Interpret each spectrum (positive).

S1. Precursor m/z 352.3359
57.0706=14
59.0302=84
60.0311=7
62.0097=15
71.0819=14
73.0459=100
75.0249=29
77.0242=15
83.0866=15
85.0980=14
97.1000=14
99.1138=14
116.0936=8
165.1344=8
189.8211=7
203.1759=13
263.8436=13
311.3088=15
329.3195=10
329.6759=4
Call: No annotation. Retention 18.2 min.

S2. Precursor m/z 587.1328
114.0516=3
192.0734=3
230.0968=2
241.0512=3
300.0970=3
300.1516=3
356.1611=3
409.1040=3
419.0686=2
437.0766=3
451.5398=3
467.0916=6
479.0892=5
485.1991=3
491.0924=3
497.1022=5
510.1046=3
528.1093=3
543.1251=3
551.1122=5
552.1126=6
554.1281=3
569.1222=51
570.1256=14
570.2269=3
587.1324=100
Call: Fragments: 569.1222 C26H26NaO13+, 479.0892 C23H20NaO10+, 419.0686 C21H16NaO8+. [M+Na]+ of C26H28O14: Isoschaftoside, O=c1cc(-c2ccc(O)cc2)oc2c(C3OC(CO)C(O)C(O)C3O)c(O)c(C3OCC(O)C(O)C3O)c(O)c12, or an isomer much like it. Retention 21.0 min.
Candidates for C26H28O14 [M+Na]+, with the chance of each: Schaftoside, O=c1cc(-c2ccc(O)cc2)oc2c(C3OCC(O)C(O)C3O)c(O)c(C3OC(CO)C(O)C(O)C3O)c(O)c12, p=30%; Isoschaftoside, O=c1cc(-c2ccc(O)cc2)oc2c(C3OC(CO)C(O)C(O)C3O)c(O)c(C3OCC(O)C(O)C3O)c(O)c12, p=16%; Apigenin 6-C-glucoside 8-C-arabinoside, O=c1cc(-c2ccc(O)cc2)oc2c(C3OC(CO)C(O)C3O)c(O)c(C3OC(CO)C(O)C(O)C3O)c(O)c12, p=9%; O=c1cc(-c2ccc(O)cc2)oc2c(C3OC(CO)C(O)C(O)C3O)c(O)c(C3OC(CO)C(O)C3O)c(O)c12, p=5%; COc1ccc(-c2cc(=O)c3c(O)c(C4OCC(O)C(O)C4O)c(O)c(C4OCC(O)C(O)C4O)c3o2)cc1O, p=4%; none of these, p=36%

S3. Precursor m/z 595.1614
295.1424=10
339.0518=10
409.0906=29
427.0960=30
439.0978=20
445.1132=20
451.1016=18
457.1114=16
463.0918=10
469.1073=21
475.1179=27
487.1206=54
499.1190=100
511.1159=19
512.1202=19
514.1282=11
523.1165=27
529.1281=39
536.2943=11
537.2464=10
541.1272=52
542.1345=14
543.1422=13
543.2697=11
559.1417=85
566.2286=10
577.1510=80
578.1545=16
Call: Main product ions: 577.1510 C27H29O14+, 559.1417 C27H27O13+, 541.1272 C27H25O12+, 529.1281 C26H25O12+, 499.1190 C25H23O11+, 487.1206 C24H23O11+. The ion is C27H31O15+. Retention 21.2 min.

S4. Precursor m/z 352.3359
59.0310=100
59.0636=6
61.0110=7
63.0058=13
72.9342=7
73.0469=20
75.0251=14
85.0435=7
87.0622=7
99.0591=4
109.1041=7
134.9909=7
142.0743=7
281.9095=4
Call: Not annotated. Retention 17.8 min.

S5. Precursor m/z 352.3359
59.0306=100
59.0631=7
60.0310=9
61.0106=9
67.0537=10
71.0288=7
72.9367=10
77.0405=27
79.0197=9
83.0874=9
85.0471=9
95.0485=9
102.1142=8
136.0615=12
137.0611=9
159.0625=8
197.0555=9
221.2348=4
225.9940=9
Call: No annotation. Retention 19.0 min.

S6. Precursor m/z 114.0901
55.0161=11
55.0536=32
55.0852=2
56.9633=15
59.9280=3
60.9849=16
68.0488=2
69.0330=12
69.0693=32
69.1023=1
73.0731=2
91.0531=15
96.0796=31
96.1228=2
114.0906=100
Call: Fragment formulas: 96.0796 C6H10N+, 69.0693 C5H9+, 69.0330 C4H5O+, 55.0536 C4H7+. Ion C6H12NO+, likely [M+H]+ of C6H11NO; structure open. Retention 20.2 min.

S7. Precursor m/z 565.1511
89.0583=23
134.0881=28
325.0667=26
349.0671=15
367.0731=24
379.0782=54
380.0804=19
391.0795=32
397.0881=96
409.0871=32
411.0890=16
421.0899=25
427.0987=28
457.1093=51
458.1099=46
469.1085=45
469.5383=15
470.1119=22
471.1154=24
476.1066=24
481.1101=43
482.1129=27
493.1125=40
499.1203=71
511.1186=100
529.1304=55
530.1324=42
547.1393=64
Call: Fragment formulas: 511.1186 C26H23O11+, 499.1203 C25H23O11+, 397.0881 C21H17O8+. [M+H]+ of C26H28O14: Isoschaftoside, O=c1cc(-c2ccc(O)cc2)oc2c(C3OC(CO)C(O)C(O)C3O)c(O)c(C3OCC(O)C(O)C3O)c(O)c12, or an isomer much like it. Retention 21.2 min.

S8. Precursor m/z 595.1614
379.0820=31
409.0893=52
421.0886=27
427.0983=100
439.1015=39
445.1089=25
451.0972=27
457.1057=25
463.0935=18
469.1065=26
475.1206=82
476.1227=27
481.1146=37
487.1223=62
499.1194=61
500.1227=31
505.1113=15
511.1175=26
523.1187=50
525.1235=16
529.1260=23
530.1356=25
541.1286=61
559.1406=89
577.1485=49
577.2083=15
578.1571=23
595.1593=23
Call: Main product ions: 559.1406 C27H27O13+, 487.1223 C24H23O11+, 475.1206 C23H23O11+, 427.0983 C22H19O9+. The ion is C27H31O15+. Retention 21.2 min.

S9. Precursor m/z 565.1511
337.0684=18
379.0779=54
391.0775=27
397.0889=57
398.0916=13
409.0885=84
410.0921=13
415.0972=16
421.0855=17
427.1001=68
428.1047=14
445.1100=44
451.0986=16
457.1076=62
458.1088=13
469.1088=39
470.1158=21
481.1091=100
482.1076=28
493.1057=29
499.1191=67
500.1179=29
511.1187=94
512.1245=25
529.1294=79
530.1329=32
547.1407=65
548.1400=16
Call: Assigned ions: 529.1294 C26H25O12+, 511.1187 C26H23O11+, 481.1091 C25H21O10+, 427.1001 C22H19O9+. Tentative: Isoschaftoside (C26H28O14, [M+H]+), O=c1cc(-c2ccc(O)cc2)oc2c(C3OC(CO)C(O)C(O)C3O)c(O)c(C3OCC(O)C(O)C3O)c(O)c12, or a close isomer. Alternative with the same formula: Schaftoside (O=c1cc(-c2ccc(O)cc2)oc2c(C3OCC(O)C(O)C3O)c(O)c(C3OC(CO)C(O)C(O)C3O)c(O)c12). Retention 20.9 min.

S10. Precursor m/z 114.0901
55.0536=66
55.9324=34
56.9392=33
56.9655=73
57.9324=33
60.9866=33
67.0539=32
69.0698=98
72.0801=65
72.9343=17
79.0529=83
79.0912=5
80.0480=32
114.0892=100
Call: Assigned ions: 79.0529 C6H7+, 72.0801 C4H10N+, 69.0698 C5H9+, 55.0536 C4H7+. The ion is C6H12NO+. Retention 19.0 min.

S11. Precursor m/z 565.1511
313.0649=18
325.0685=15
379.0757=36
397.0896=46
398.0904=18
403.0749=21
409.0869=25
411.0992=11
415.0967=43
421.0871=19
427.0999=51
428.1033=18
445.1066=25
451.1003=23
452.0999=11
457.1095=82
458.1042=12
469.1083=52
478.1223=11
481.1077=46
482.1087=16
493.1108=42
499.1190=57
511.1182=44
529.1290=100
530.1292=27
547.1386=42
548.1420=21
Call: Assigned ions: 529.1290 C26H25O12+, 499.1190 C25H23O11+, 469.1083 C24H21O10+, 457.1095 C23H21O10+. [M+H]+ of C26H28O14: Isoschaftoside, O=c1cc(-c2ccc(O)cc2)oc2c(C3OC(CO)C(O)C(O)C3O)c(O)c(C3OCC(O)C(O)C3O)c(O)c12, or an isomer much like it. Retention 21.0 min.

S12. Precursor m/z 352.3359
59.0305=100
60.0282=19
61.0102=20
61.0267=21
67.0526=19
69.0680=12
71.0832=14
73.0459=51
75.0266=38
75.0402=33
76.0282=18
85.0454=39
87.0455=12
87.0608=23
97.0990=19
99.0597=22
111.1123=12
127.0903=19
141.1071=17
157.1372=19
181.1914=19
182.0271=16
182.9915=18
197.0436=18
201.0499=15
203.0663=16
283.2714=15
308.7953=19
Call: No confident match or formula. Retention 18.4 min.

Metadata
Sample origin: Brachypodium distachyon
Instrument: 6520 Quadrupole Time-of-Flight LC/MS
Study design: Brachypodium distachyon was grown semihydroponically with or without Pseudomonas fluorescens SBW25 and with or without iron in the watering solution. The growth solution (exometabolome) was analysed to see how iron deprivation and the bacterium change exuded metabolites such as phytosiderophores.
Sample metadata: material: plant growth solution; strain: Bd21 and SBW25
Study: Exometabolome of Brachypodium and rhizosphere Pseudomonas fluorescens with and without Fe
